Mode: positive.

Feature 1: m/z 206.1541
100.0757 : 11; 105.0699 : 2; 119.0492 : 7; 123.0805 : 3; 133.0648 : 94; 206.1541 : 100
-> Assigned ions: 133.0648 C9H9O+, 119.0492 C8H7O+, 100.0757 C5H10NO+. Likely formula C13H19NO ([M+H]+, ion C13H20NO+). Estimated probability 0.99. RT 538 s.

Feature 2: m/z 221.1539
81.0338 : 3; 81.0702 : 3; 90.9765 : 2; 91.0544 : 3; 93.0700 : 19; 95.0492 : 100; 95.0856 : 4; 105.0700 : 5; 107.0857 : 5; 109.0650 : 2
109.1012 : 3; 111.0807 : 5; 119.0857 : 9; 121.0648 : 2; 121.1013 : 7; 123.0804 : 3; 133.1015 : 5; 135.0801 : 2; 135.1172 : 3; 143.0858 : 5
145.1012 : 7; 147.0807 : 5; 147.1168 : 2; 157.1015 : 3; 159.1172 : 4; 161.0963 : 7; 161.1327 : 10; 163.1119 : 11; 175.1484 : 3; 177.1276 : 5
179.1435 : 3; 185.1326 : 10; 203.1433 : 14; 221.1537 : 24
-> Main product ions: 95.0492 C6H7O+, 93.0700 C7H9+. Ion formula C14H21O2+; adduct and structure open. Estimated probability 1.00. RT 540 s.

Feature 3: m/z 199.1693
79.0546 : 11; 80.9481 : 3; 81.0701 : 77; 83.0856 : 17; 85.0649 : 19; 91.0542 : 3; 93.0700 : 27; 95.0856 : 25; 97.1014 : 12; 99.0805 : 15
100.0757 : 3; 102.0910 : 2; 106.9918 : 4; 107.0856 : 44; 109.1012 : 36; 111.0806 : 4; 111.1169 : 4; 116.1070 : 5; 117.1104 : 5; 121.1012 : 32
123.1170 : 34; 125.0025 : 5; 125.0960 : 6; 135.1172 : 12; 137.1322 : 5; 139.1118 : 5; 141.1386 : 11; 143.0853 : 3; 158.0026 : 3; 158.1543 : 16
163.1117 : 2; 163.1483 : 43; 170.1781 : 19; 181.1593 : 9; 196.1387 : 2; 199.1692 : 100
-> Main product ions: 163.1483 C12H19+, 123.1170 C9H15+, 121.1012 C9H13+, 109.1012 C8H13+, 107.0856 C8H11+, 81.0701 C6H9+. Ion formula C12H23O2+; adduct and structure open. Estimated probability 1.00. RT 541 s.

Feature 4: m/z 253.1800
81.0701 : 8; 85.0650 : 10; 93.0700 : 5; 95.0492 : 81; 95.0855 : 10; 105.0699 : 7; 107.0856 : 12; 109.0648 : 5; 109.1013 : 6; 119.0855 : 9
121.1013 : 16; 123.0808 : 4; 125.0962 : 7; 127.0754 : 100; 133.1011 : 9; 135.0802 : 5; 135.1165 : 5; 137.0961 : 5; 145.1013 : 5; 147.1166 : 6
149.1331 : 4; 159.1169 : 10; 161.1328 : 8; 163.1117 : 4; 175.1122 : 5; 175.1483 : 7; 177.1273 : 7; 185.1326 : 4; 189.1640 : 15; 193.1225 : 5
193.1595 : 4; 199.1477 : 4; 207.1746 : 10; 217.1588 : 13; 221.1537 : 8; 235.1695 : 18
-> Main product ions: 235.1695 C15H23O2+, 217.1588 C15H21O+, 189.1640 C14H21+, 127.0754 C7H11O2+, 121.1013 C9H13+, 95.0492 C6H7O+. Ion formula C15H25O3+; adduct and structure open. Estimated probability 1.00. RT 543 s.

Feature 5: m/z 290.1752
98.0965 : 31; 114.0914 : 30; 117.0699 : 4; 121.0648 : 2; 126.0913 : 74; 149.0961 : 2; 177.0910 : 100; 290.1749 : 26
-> Fragment formulas: 177.0910 C11H13O2+, 126.0913 C7H12NO+. Ion formula C17H24NO3+; adduct and structure open. Estimated probability 0.99. RT 543 s.

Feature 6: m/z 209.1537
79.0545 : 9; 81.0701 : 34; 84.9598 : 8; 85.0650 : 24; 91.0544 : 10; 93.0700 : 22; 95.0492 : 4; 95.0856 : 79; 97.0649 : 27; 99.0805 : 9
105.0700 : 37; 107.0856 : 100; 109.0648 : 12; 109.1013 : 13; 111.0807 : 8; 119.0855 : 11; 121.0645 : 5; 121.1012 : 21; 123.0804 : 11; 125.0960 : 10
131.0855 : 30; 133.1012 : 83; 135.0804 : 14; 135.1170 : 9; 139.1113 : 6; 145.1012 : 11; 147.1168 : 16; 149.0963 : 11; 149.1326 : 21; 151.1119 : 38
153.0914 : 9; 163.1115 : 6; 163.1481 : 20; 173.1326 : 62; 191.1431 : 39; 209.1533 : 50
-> Assigned ions: 173.1326 C13H17+, 133.1012 C10H13+, 107.0856 C8H11+, 95.0856 C7H11+. Ion formula C13H21O2+; adduct and structure open. Estimated probability 1.00. RT 544 s.

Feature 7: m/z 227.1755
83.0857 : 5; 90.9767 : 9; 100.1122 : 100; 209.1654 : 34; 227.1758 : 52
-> Assigned ions: 209.1654 C12H21N2O+, 100.1122 C6H14N+, 83.0857 C6H11+. Ion formula C12H23N2O2+; adduct and structure open. Estimated probability 1.00. RT 544 s.

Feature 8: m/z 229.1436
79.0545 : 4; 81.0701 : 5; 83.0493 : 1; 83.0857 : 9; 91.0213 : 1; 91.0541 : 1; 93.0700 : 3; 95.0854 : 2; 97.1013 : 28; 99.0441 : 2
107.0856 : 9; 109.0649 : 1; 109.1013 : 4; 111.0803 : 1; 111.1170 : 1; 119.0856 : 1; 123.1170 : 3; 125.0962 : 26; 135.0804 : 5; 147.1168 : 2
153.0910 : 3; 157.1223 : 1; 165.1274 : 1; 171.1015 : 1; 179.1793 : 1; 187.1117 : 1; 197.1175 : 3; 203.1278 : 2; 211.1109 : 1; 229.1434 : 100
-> Assigned ions: 125.0962 C8H13O+, 107.0856 C8H11+, 97.1013 C7H13+, 83.0857 C6H11+. Ion formula C12H21O4+; adduct and structure open. Estimated probability 1.00. RT 545 s.

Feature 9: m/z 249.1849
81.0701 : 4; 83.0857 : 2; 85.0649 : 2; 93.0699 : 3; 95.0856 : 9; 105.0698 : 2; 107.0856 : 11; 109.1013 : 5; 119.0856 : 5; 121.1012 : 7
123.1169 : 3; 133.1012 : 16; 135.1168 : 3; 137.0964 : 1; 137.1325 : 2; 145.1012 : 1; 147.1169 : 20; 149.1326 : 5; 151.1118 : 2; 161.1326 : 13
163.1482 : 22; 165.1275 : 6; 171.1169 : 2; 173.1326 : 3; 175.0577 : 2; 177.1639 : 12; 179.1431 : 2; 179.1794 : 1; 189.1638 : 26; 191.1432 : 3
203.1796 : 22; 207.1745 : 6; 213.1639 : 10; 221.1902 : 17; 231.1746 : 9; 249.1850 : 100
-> Main product ions: 203.1796 C15H23+, 189.1638 C14H21+, 163.1482 C12H19+. Ion formula C16H25O2+; adduct and structure open. Estimated probability 1.00. RT 546 s.

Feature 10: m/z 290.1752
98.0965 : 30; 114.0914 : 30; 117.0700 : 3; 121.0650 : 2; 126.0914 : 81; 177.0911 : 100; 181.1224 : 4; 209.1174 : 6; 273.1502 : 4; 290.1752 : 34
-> Ion formula C17H24NO3+; adduct and structure open. Estimated probability 0.99. RT 549 s.

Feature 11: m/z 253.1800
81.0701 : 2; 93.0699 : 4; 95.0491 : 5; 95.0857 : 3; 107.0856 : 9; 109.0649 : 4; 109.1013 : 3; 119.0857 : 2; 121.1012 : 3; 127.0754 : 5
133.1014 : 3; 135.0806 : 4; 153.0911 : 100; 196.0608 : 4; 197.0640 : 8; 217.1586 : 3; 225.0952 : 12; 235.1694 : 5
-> Fragments: 235.1694 C15H23O2+, 153.0911 C9H13O2+, 127.0754 C7H11O2+, 109.0649 C7H9O+, 107.0856 C8H11+, 95.0491 C6H7O+. Ion formula C15H25O3+; adduct and structure open. Estimated probability 1.00. RT 549 s.

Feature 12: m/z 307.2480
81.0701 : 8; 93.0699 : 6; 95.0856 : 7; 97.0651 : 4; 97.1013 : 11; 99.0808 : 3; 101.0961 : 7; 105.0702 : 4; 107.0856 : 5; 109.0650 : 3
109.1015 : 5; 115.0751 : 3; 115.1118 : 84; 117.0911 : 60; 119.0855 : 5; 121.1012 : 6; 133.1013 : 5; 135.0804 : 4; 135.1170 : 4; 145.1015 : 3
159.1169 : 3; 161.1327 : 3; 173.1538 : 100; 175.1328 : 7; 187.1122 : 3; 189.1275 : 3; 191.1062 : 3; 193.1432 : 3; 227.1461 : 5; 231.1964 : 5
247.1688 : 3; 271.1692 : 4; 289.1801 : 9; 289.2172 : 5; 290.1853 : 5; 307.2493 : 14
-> Main product ions: 173.1538 C10H21O2+, 115.1118 C7H15O+. Likely formula C16H34O5 ([M+H]+, ion C16H35O5+). Likely class: Organooxygen compounds. Estimated probability 0.99. RT 550 s.

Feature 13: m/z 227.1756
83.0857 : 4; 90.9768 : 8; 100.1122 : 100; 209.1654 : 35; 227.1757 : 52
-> Ion formula C12H23N2O2+; adduct and structure open. Estimated probability 1.00. RT 558 s.

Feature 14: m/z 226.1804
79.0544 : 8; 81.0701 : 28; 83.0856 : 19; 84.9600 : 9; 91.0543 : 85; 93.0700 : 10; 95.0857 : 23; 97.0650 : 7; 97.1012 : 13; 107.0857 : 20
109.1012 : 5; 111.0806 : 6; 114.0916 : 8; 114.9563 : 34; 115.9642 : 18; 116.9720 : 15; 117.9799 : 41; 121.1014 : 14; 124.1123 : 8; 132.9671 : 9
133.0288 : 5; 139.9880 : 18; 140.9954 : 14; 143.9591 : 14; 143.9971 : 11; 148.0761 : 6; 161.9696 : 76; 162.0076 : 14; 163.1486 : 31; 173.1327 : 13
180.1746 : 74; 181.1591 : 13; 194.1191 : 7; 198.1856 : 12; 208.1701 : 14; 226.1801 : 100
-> Fragment formulas: 180.1746 C12H22N+, 163.1486 C12H19+, 91.0543 C7H7+. Ion formula C13H24NO2+; adduct and structure open. Estimated probability 0.98. RT 558 s.

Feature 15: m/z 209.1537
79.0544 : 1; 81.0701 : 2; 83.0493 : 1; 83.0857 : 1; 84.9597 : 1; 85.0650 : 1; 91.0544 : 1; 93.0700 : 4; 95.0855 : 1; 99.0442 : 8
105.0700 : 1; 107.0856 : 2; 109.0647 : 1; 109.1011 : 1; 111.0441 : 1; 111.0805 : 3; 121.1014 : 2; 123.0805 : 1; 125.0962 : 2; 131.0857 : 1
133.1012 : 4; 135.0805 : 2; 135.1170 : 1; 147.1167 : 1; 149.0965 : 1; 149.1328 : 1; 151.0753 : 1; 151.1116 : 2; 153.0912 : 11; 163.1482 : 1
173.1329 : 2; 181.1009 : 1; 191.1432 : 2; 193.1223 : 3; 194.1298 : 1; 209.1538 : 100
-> Main product ions: 153.0912 C9H13O2+, 99.0442 C5H7O2+. Ion formula C13H21O2+; adduct and structure open. Estimated probability 1.00. RT 559 s.

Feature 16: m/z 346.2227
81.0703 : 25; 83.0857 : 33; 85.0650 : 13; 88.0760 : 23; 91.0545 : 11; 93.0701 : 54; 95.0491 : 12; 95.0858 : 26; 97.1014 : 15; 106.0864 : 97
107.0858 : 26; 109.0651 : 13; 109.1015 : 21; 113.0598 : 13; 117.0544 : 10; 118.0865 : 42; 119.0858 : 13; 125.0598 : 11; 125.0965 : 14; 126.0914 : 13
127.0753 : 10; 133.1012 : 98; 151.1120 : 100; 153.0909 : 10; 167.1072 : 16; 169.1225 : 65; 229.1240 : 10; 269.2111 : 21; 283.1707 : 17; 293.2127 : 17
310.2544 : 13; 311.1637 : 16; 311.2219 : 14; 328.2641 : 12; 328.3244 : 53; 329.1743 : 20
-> Ion formula C17H32NO6+; adduct and structure open. Another ion of the same compound would help confirm this. Estimated probability 0.95. RT 559 s.

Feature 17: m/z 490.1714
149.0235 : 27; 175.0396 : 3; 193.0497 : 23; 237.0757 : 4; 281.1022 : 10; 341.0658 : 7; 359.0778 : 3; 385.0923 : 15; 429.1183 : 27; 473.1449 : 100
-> Fragment formulas: 473.1449 C24H25O10+, 429.1183 C22H21O9+, 193.0497 C10H9O4+, 149.0235 C8H5O3+. Likely formula C24H24O10 ([M+NH4]+, ion C24H28NO10+). Likely class: Carboxylic acids and derivatives. Estimated probability 0.99. RT 559 s.
Chance of each structure for C24H24O10 [M+NH4]+: O=C1OCCOCCOC(=O)c2ccc(cc2)C(=O)OCCOCCOC(=O)c2ccc1cc2 22%; O=C1OCCOCCOC(=O)c2cccc(c2)C(=O)OCCOCCOC(=O)c2cccc1c2 13%; O=C1OCCOCCOC(=O)c2ccccc2C(=O)OCCOCCOC(=O)c2ccccc21 5%; something else 60%

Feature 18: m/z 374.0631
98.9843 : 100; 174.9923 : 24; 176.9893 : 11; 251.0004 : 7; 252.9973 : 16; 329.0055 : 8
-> Unknown. RT 567 s.

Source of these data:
Source given for the study: environmental samples
Instrument: Q Exactive
Study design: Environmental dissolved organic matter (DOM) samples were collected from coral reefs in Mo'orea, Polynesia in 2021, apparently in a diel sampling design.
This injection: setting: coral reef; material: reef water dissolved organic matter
Study: Moorea2021 Diel PearlJam Recharge
